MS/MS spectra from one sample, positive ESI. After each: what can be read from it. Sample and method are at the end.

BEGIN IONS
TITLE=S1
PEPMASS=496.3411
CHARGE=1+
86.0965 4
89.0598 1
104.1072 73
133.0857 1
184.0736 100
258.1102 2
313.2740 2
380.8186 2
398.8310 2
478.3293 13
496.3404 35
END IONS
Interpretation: Lipid: LPC 16:0 (C24H50NO7P, [M+H]+). The spectrum gives chain length, not branching or attachment site.
Annotated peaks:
  m/z 104.1072 C5H14NO+
  m/z 184.0736 C5H15NO4P+
  m/z 478.3293 C24H49NO6P+ (H2O lost)
  m/z 496.3404 C24H51NO7P+ (precursor)

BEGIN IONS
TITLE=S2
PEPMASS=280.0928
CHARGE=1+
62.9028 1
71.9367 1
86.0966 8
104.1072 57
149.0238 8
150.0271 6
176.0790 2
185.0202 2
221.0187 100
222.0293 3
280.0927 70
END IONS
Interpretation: Glycero-3-phosphocholine, C[N+](C)(C)CCOP(=O)([O-])OCC(O)CO; C8H20NO6P, [M+Na]+. No standard was run.
Annotated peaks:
  m/z 86.0966 C5H12N+
  m/z 104.1072 C5H14NO+ choline
  m/z 221.0187 C5H11NaO6P+ from *CCOP(=O)([O-])OCC(O)CO
  m/z 280.0927 C8H20NNaO6P+ (precursor)
Structure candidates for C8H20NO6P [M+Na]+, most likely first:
  Glycero-3-phosphocholine, C[N+](C)(C)CCOP(=O)([O-])OCC(O)CO (0.97)
  something else (0.03)

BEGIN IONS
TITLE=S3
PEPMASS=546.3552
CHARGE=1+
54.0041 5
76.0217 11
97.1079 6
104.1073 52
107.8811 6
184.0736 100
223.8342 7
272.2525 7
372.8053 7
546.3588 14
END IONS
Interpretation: Fragments are those of a lysophosphatidylcholine. Mass fits LPC 20:3, C28H52NO7P, as [M+H]+.
Annotated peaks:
  m/z 104.1073 C5H14NO+
  m/z 184.0736 C5H15NO4P+
  m/z 546.3588 C28H53NO7P+ (precursor)

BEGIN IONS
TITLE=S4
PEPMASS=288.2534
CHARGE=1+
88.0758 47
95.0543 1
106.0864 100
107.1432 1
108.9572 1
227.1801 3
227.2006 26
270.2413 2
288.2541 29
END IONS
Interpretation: Lauryl diethanolamide, CCCCCCCCCCCC(=O)N(CCO)CCO or a close isomer (C16H33NO3, [M+H]+). Likely class: Fatty Acyls.
Annotated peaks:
  m/z 88.0758 C4H10NO+
  m/z 106.0864 C4H12NO2+
  m/z 227.2006 C14H27O2+ (C2H7NO lost)
  m/z 288.2541 C16H34NO3+ (precursor)
Structure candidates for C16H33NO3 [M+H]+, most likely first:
  Lauryl diethanolamide, CCCCCCCCCCCC(=O)N(CCO)CCO (0.16)
  something else (0.84)

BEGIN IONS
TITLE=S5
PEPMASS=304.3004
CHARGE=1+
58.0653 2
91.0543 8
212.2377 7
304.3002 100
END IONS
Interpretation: Benzododecinium, CCCCCCCCCCCC[N+](C)(C)Cc1ccccc1 or a close isomer (C21H38N, [M]+).
Annotated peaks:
  m/z 58.0653 C3H8N+
  m/z 91.0543 C7H7+
  m/z 212.2377 C14H30N+ (C7H8 lost)
  m/z 304.3002 C21H38N+ (precursor)
Structure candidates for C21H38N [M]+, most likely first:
  Benzododecinium, CCCCCCCCCCCC[N+](C)(C)Cc1ccccc1 (0.97)
  something else (0.03)

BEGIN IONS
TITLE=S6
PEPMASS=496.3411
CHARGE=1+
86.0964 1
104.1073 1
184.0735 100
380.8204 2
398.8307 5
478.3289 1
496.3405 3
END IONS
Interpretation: Composition C24H51NO7P+; not identified further. Likely class: Glycerophospholipids.
Annotated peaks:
  m/z 184.0735 C5H15NO4P+
  m/z 496.3405 C24H51NO7P+ (precursor)

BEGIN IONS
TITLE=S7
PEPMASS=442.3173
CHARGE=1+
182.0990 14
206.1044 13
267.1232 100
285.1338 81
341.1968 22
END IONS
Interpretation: Not annotated.

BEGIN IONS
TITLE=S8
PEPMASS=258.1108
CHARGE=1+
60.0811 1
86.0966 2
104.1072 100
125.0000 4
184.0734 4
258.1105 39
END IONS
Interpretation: [M]+, C8H21NO6P, C[N+](C)(C)CCOP(=O)(O)OCC(O)CO, Glycero-3-phosphocholine [level 2]. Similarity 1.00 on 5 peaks.
Annotated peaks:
  m/z 60.0811 C3H10N+ protonated trimethylamine
  m/z 86.0966 C5H12N+
  m/z 104.1072 C5H14NO+ choline
  m/z 125.0000 C2H6O4P+
  m/z 184.0734 C5H15NO4P+ phosphocholine head group
  m/z 258.1105 C8H21NO6P+ (precursor)

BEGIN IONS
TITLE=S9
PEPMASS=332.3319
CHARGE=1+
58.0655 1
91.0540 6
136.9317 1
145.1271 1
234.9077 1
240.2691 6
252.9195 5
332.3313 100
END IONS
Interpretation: Benzyl-dimethyl-tetradecylammonium, CCCCCCCCCCCCCC[N+](C)(C)Cc1ccccc1 or a close isomer (C23H42N, [M]+). Likely class: Benzene and substituted derivatives.
Annotated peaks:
  m/z 58.0655 C3H8N+
  m/z 91.0540 C7H7+
  m/z 240.2691 C16H34N+ (C7H8 lost)
  m/z 332.3313 C23H42N+ (precursor)
Structure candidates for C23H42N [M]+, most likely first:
  Benzyl-dimethyl-tetradecylammonium, CCCCCCCCCCCCCC[N+](C)(C)Cc1ccccc1 (0.96)
  something else (0.04)

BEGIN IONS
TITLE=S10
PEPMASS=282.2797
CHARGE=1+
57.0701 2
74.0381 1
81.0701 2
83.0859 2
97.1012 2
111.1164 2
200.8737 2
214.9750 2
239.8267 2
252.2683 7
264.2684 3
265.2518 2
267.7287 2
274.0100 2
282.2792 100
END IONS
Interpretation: Composition C18H36NO+; not identified further.
Annotated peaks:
  m/z 57.0701 C4H9+
  m/z 81.0701 C6H9+
  m/z 83.0859 C6H11+
  m/z 97.1012 C7H13+
  m/z 111.1164 C8H15+
  m/z 252.2683 C17H34N+ (CH2O lost)
  m/z 264.2684 C18H34N+ (H2O lost)
  m/z 265.2518 C18H33O+ (NH3 lost)
  m/z 282.2792 C18H36NO+ (precursor)

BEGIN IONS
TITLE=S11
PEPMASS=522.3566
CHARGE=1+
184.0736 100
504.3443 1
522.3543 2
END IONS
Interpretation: Composition C26H53NO7P+; not identified further. Likely class: Glycerophospholipids.
Annotated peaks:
  m/z 184.0736 C5H15NO4P+
  m/z 522.3543 C26H53NO7P+ (precursor)

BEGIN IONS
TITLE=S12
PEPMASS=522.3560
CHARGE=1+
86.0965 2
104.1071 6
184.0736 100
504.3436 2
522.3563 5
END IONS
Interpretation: Composition C26H53NO7P+; not identified further. Likely class: Glycerophospholipids.
Annotated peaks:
  m/z 104.1071 C5H14NO+
  m/z 184.0736 C5H15NO4P+
  m/z 522.3563 C26H53NO7P+ (precursor)

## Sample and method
Organism or sample type: Homo sapiens
Mass spectrometer: Thermo Q Exactive Orbitrap
Preparation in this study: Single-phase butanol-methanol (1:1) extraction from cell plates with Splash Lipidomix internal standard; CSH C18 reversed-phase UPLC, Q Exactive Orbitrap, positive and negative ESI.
Method: positive polarity, reversed-phase C18
Strain: LNCaP AI
Material: LNCaP AI cells
Extract: butanol-methanol (1:1)
This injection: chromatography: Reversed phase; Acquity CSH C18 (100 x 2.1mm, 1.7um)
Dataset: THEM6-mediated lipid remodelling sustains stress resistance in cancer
